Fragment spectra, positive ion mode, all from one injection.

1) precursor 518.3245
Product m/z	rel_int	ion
60.0814	9	C3H10N+
86.0968	23	C5H12N+
104.1073	76	C5H14NO+
124.9998	7	C2H6O4P+
184.0732	100	C5H15NO4P+
Interpretation: Lipid: LPC 18:3 (C26H48NO7P, [M+H]+). RT 5.3 min.

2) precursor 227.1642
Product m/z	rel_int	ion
69.0341	14
83.0497	11	C5H7O+ loss of C8H16O2
95.0859	7
97.1016	9	C7H13+ loss of C6H10O3
107.0859	19	C8H11+ loss of C5H12O3
109.1016	7	C8H13+ loss of C5H10O3
121.1013	10	C9H13+ loss of C4H10O3
125.0963	100	C8H13O+ loss of C5H10O2
149.0962	34	C10H13O+ loss of C3H10O2
151.1118	14	C10H15O+ loss of C3H8O2
153.0910	23	C9H13O2+ loss of C4H10O
163.1483	7	C12H19+ loss of CH2O2 + H2O
191.1431	10	C13H19O+ loss of 2 H2O
209.1536	10	C13H21O2+ loss of H2O
Interpretation: [M+H]+ of C13H22O3. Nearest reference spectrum 9-Epiblumenol B, CC1=CC(=O)CC(C)(C)C1(O)CCC(C)O; the fit is partial, so an isomer is as likely. Class: Lipids and lipid-like molecules / Prenol lipids. RT 1.7 min.

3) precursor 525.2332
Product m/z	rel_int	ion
95.0859	13	C7H11+
107.0857	7	C8H11+
109.1014	48	C8H13+
119.0857	18	C9H11+
121.1014	7	C9H13+
127.0390	8	C6H7O3+
133.1011	9	C10H13+
135.1168	56	C10H15+
137.0960	11	C9H13O+
151.1481	8	C11H19+
153.0181	100	C7H5O4+
171.0285	13	C7H7O5+
175.1481	27	C13H19+
193.1586	23	C13H21O+
Interpretation: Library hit: CC1=C(CCC(C)OC2OC(COC(=O)c3cc(O)c(O)c(O)c3)C(O)C(O)C2O)C(C)(C)CC(=O)C1; C26H36O11; [M+H]+. Could also be CC1=CC(=O)CC(C)(C)C1CCC(C)OC1OC(COC(=O)c2cc(O)c(O)c(O)c2)C(O)C(O)C1O. RT 2.5 min.

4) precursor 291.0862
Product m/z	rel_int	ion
119.0492	2	C8H7O+ loss of C7H8O5
123.0441	52	C7H7O2+ loss of C8H8O4
124.0474	3
139.0389	100	C7H7O3+ loss of C8H8O3
140.0424	3
147.0440	28	C9H7O2+ loss of C6H8O4
151.0387	3	C8H7O3+ loss of C7H8O3
161.0596	7	C10H9O2+ loss of C5H6O4
165.0545	11	C9H9O3+ loss of C6H6O3
179.0699	5	C10H11O3+ loss of C5H4O3
189.0546	3	C11H9O3+ loss of C4H6O3
207.0651	15	C11H11O4+ loss of C4H4O2
Interpretation: [M+H]+ of epicatechin (C15H14O6); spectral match. Oc1cc(O)c2c(c1)OC(c1ccc(O)c(O)c1)C(O)C2 Alternative with the same formula: 3`,4,4`,5,7-Pentahydroxyflavan (Oc1cc(O)c2c(c1)OC(c1ccc(O)c(O)c1)CC2O). Compound class: Phenylpropanoids and polyketides / Flavonoids. RT 1.3 min.

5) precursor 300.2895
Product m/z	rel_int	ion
57.0706	16	C4H9+
62.0607	100	C2H8NO+
67.0547	2	C5H7+
71.0860	11	C5H11+
81.0701	5	C6H9+
85.1016	10	C6H13+
95.0859	8	C7H11+
104.0708	4
109.1010	3	C8H13+ loss of C10H25NO2
282.2781	5
283.2623	7
300.2898	9	C18H38NO2+ (precursor)
Interpretation: C18H37NO2, seen as [M+H]+. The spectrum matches Palmitoylethanolamide, C(CCCCCCCCCC)CCCCC(=O)NCCO (MSI level 2). Chain, branch and double-bond positions are not determined. Compound class: Carboximidic acids and derivatives. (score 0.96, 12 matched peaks). RT 6.9 min.

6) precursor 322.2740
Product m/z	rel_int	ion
61.0113	2
62.0607	100	C2H8NO+
64.0231	9
64.0269	9
67.0548	9	C5H7+
69.0705	2	C5H9+
81.0703	15	C6H9+
93.0701	8	C7H9+
95.0860	10	C7H11+
107.0858	6	C8H11+
109.1014	6	C8H13+
121.1011	6	C9H13+
123.1174	5	C9H15+ loss of C11H21NO2
135.1166	8	C10H15+ loss of C10H21NO2
Interpretation: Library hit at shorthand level: NAE 18:3 | C20H35NO2 | [M+H]+. (N-acylethanolamine). RT 6.1 min.

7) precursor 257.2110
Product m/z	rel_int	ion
55.0549	11	C4H7+
57.0341	40	C3H5O+
57.0706	100	C4H9+
67.0548	16	C5H7+ loss of C10H22O3
71.0861	56	C5H11+ loss of C10H18O3
81.0704	18	C6H9+ loss of C9H20O3
83.0860	16	C6H11+ loss of C9H18O3
85.1015	36	C6H13+ loss of C9H16O3
89.0601	9
95.0858	44	C7H11+ loss of C8H18O3
109.1011	22	C8H13+ loss of C7H16O3
115.9642	10
233.8990	20
257.2111	16	C15H29O3+ (precursor)
Interpretation: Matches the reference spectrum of MG 12:0: C15H30O4, ion [M+H-H2O]+. Belongs to monoacylglycerol. RT 5.8 min.

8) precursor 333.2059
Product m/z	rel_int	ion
95.0857	22	C7H11+
109.1011	14	C8H13+
121.1012	11	C9H13+
173.0962	16
191.1066	45	C12H15O2+ loss of C8H14O2
201.1633	13	C15H21+ loss of C5H8O4
205.1220	30
217.1221	34	C14H17O2+ loss of C6H12O2
231.1380	12	C15H19O2+ loss of C5H10O2
241.1948	56	C18H25+ loss of C2H4O4
269.1895	32
287.2001	100	C19H27O2+ loss of CH2O2
288.2036	12
333.2053	43	C20H29O4+ (precursor)
Interpretation: C20H28O4, [M+H]+: Gibberellin A12 or an isomer (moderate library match). C1CCC(C)(C(=O)O)C2C(C(=O)O)C34CC(=C)C(CCC3C12C)C4. Belongs to Lipids and lipid-like molecules > Prenol lipids. RT 5.0 min.

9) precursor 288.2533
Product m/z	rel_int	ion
67.0683	2
70.0656	9	C4H8N+
71.0863	3	C5H11+
85.0649	2
85.1018	2	C6H13+
88.0761	72	C4H10NO+
95.0858	3	C7H11+ loss of C9H23NO3
97.9082	2
106.0865	100	C4H12NO2+ loss of C12H22O
227.2004	27	C14H27O2+ loss of C2H7NO
270.2440	3	C16H32NO2+ loss of H2O
Interpretation: [M+H]+ of Lauryl diethanolamide (C16H33NO3); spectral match. CCCCCCCCCCCC(=O)N(CCO)CCO Chain, branch and double-bond positions are not determined. Class: Fatty Acyls. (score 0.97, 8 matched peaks). RT 5.0 min.

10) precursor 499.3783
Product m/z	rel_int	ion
64.0366	10
95.0860	36	C7H11+
107.0858	15	C8H11+
109.1015	17	C8H13+
119.0858	16	C9H11+
121.1014	23	C9H13+
133.1013	14	C10H13+
135.1169	20	C10H15+
147.1169	13	C11H15+
149.1323	11	C11H17+
189.1637	28	C14H21+
191.1794	100	C14H23+
203.1795	67	C15H23+
205.1954	9	C15H25+
Interpretation: C32H50O4, seen as [M+H]+. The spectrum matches Ursolic acid 3-acetate, CC(=O)OC1CCC2(C)C(CCC3(C)C2CC=C2C4C(C)C(C)CCC4(C(=O)O)CCC23C)C1(C)C (MSI level 2). The isomer Oleanolic acid 3-acetate (CC(=O)OC1CCC2(C)C(CCC3(C)C2CC=C2C4CC(C)(C)CCC4(C(=O)O)CCC23C)C1(C)C) fits about as well. Compound class: Prenol lipids. RT 7.7 min.

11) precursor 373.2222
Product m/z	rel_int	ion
95.0859	20	C7H11+
107.0862	12	C8H11+
109.1014	74	C8H13+
114.0915	8
119.0858	22	C9H11+
121.1011	11	C9H13+
123.0807	10	C8H11O+
133.1014	17	C10H13+
135.1169	100	C10H15+
137.0958	16	C9H13O+
151.1480	15	C11H19+
175.1480	37	C13H19+ loss of C6H14O7
193.1587	25	C13H21O+ loss of C6H12O6
294.9557	13
Interpretation: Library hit: CC1=C(CCC(C)OC2OC(CO)C(O)C(O)C2O)C(C)(C)CC(=O)C1; C19H32O7; [M+H]+. No standard was run, so an isomer is possible. RT 2.2 min.

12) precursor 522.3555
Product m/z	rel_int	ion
60.0815	9	C3H10N+
86.0969	23	C5H12N+
104.1073	70	C5H14NO+
125.0000	7	C2H6O4P+
184.0733	100	C5H15NO4P+
Interpretation: LPC 18:1, C26H52NO7P, [M+H]+; lysophosphatidylcholine by its class-specific fragments. RT 6.2 min.

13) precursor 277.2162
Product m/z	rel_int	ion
55.0549	15	C4H7+
67.0548	27	C5H7+
69.0705	17	C5H9+
79.0547	53	C6H7+ loss of C12H22O2
81.0704	35	C6H9+ loss of C12H20O2
93.0703	100	C7H9+ loss of C11H20O2
95.0859	30	C7H11+ loss of C11H18O2
105.0701	12	C8H9+ loss of C10H20O2
107.0858	67	C8H11+ loss of C10H18O2
109.1014	18	C8H13+ loss of C10H16O2
121.1013	60	C9H13+ loss of C9H16O2
133.1015	12	C10H13+ loss of C8H16O2
135.1168	76	C10H15+ loss of C8H14O2
149.1324	26	C11H17+ loss of C7H12O2
Interpretation: C18H30O3, seen as [M+H-H2O]+: FA 18:3;O. (fatty acid). RT 5.3 min.

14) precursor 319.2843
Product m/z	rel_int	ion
57.0706	45	C4H9+
61.0112	4
71.0861	34	C5H11+
85.1015	17	C6H13+
89.0601	100
93.0697	4
133.0862	4
145.0659	3
210.9910	3
271.2058	3
Interpretation: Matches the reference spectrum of Triethylene Glycol Monododecyl Ether. Formula C18H38O4, ion [M+H]+, structure C(COCCO)OCCOCCCCCCCCCCCC. Branching and double-bond position are not determined by this spectrum. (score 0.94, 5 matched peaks). RT 6.5 min.

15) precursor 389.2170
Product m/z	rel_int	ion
95.0859	11	C7H11+
99.0804	12	C6H11O+
107.0857	18	C8H11+
109.1014	11	C8H13+
121.1015	12	C9H13+
125.0961	100	C8H13O+
149.0961	99	C10H13O+
149.1327	18	C11H17+
151.1116	26	C10H15O+
153.0910	39	C9H13O2+
163.1479	15	C12H19+
173.1322	17	C13H17+
191.1429	50	C13H19O+ loss of C6H14O7
209.1532	80	C13H21O2+ loss of C6H12O6
Interpretation: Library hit: icariside B5; C19H32O8; [M+H]+; CC1=CC(=O)CC(C)(C)C1(O)CCC(C)OC1OC(CO)C(O)C(O)C1O. Isomers are not excluded. Compound class: Fatty Acyls. RT 1.6 min.

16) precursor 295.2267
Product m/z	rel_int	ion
57.0705	55	C4H9+
67.0548	88	C5H7+
69.0704	86	C5H9+
79.0547	62	C6H7+
81.0342	50	C5H5O+
81.0704	100	C6H9+
93.0703	96	C7H9+
95.0495	85	C6H7O+
95.0859	80	C7H11+
107.0859	69	C8H11+ loss of C10H20O3
109.1013	57	C8H13+ loss of C10H18O3
121.1016	53	C9H13+ loss of C9H18O3
133.1014	43	C10H13+ loss of C8H18O3
151.1117	89	C10H15O+ loss of C8H16O2
Interpretation: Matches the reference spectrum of FA 18:3;O: C18H30O3, ion [M+H]+. Belongs to fatty acid. RT 6.0 min.

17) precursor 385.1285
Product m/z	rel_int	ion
81.0703	6	C6H9+
299.0546	100	C16H11O6+ loss of C5H10O
300.0580	10
311.0549	4	C17H11O6+ loss of C4H10O
313.0698	4
325.0703	27	C18H13O6+ loss of C3H8O
326.0743	3
367.1171	27
368.1207	3
Interpretation: Neutral formula C21H20O7 ([M+H]+); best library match Solorinic acid, SMILES CCCCCC(=O)c1c(O)cc2c(c1O)C(=O)c1c(O)cc(OC)cc1C2=O. (Benzenoids / Anthracenes). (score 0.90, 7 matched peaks). RT 7.6 min.

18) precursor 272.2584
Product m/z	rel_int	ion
57.0706	13	C4H9+
62.0607	100	C2H8NO+
69.0703	4	C5H9+
71.0861	9	C5H11+
81.0703	6	C6H9+ loss of C10H25NO2
85.1014	7	C6H13+ loss of C10H21NO2
95.0859	11	C7H11+ loss of C9H23NO2
104.0709	4
109.1014	6	C8H13+ loss of C8H21NO2
163.1482	6
254.2477	4	C16H32NO+ loss of H2O
255.1735	4
255.2324	10	C16H31O2+ loss of NH3
272.2590	10	C16H34NO2+ (precursor)
Interpretation: N-acylethanolamine; NAE 14:0; C16H33NO2; [M+H]+. RT 6.0 min.

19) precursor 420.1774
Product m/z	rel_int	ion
123.0443	56	C7H7O2+
155.0703	55	C8H11O3+
159.0808	16
167.0702	67	C9H11O3+
173.0599	52	C11H9O2+
183.0650	65	C9H11O4+
184.0719	21
187.0755	20	C12H11O2+
190.0624	24	C11H10O3+•
205.0857	31	C12H13O3+
217.0860	100	C13H13O3+
218.0930	21
249.1129	22	C14H17O4+ loss of C8H11O4
279.1009	21
Interpretation: Formula C22H28O8, ion [M]+. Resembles Lyoniresinol (COc1cc(C2c3c(cc(OC)c(O)c3OC)CC(CO)C2CO)cc(OC)c1O) but not peak for peak; possibly an isomer. Belongs to Lignans, neolignans and related compounds > Aryltetralin lignans. RT 2.1 min.

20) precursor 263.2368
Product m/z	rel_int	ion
69.0705	32
81.0704	78	C6H9+ loss of C12H22O
93.0701	28	C7H9+ loss of C11H22O
95.0859	100	C7H11+ loss of C11H20O
107.0859	42	C8H11+ loss of C10H20O
109.1014	82	C8H13+ loss of C10H18O
121.1013	46	C9H13+ loss of C9H18O
123.1169	49	C9H15+ loss of C9H16O
135.1168	40	C10H15+ loss of C8H16O
137.1324	36	C10H17+ loss of C8H14O
149.1325	45	C11H17+ loss of C7H14O
175.1481	31	C13H19+ loss of C5H12O
189.1639	32	C14H21+ loss of C4H10O
245.2264	33	C18H29+ loss of H2O
Interpretation: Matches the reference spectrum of FA 18:2: C18H32O2, ion [M+H-H2O]+. (fatty acid). RT 7.3 min.

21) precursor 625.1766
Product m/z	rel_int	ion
64.0739	2
64.0777	2
71.0497	12	C4H7O+
85.0288	16	C4H5O2+
129.0552	2	C6H9O3+
317.0653	100	C16H13O7+
318.0686	7
Interpretation: C28H32O16, seen as [M+H]+. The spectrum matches isorhamnetin-3-O-rutinoside, COc1cc(-c2oc3cc(O)cc(O)c3c(=O)c2OC2OC(COC3OC(C)C(O)C(O)C3O)C(O)C(O)C2O)ccc1O (MSI level 2). Alternative with the same formula: Isorhamnetin 3-O-neohesperidoside (COc1cc(-c2oc3cc(O)cc(O)c3c(=O)c2OC2OC(CO)C(O)C(O)C2OC2OC(C)C(O)C(O)C2O)ccc1O). Class: Phenylpropanoids and polyketides / Flavonoids. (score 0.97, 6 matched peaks). RT 2.1 min.

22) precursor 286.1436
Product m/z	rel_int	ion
69.0705	5	C5H9+
84.0812	2	C5H10N+ tetrahydropyridinium (piperidine type)
86.0968	3	C5H12N+ (piece *N1CCCCC1)
112.0757	8	C6H10NO+ (piece *C(=O)N1CCCCC1)
135.0438	22	C8H7O2+ loss of C9H13NO
143.0491	5	C10H7O+ loss of C7H13NO2
171.0441	9	C11H7O2+ loss of C6H13NO
173.0593	2	C11H9O2+ (piece *C=CC=Cc1ccc2c(c1)OCO2)
201.0544	100	C12H9O3+ (piece *C(=O)C=CC=Cc1ccc2c(c1)OCO2)
202.0575	6
235.8942	5
286.1425	17	C17H20NO3+ (precursor)
Interpretation: C17H19NO3, seen as [M+H]+. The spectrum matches Piperine, O=C(C=CC=Cc1ccc2c(c1)OCO2)N1CCCCC1 (MSI level 2). (Alkaloids and derivatives). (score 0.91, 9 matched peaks). RT 4.6 min.

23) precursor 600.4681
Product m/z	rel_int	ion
57.0706	28	C4H9+
71.0861	26	C5H11+
73.0655	7	C4H9O+
85.1016	15	C6H13+
87.0446	6	C4H7O2+
89.0602	100	C4H9O2+
133.0860	23	C6H13O3+
Interpretation: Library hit: Polidocanol; C30H62O10; [M+NH4]+; CCCCCCCCCCCCOCCOCCOCCOCCOCCOCCOCCOCCOCCO. The spectrum does not place double bonds or branches. (Organooxygen compounds). RT 6.7 min.

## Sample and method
Organism: Euphorbiaceae
MS platform: Q-Exactive Plus
Preparation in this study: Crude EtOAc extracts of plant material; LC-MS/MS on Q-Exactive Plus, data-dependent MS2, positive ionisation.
Extract: ethyl acetate
Setting: New Caledonia
Material: plant crude extract
Method: Q-Exactive Plus, ddMS2, positive mode
Title: New Caledonian Euphorbiaceae part2
Accession: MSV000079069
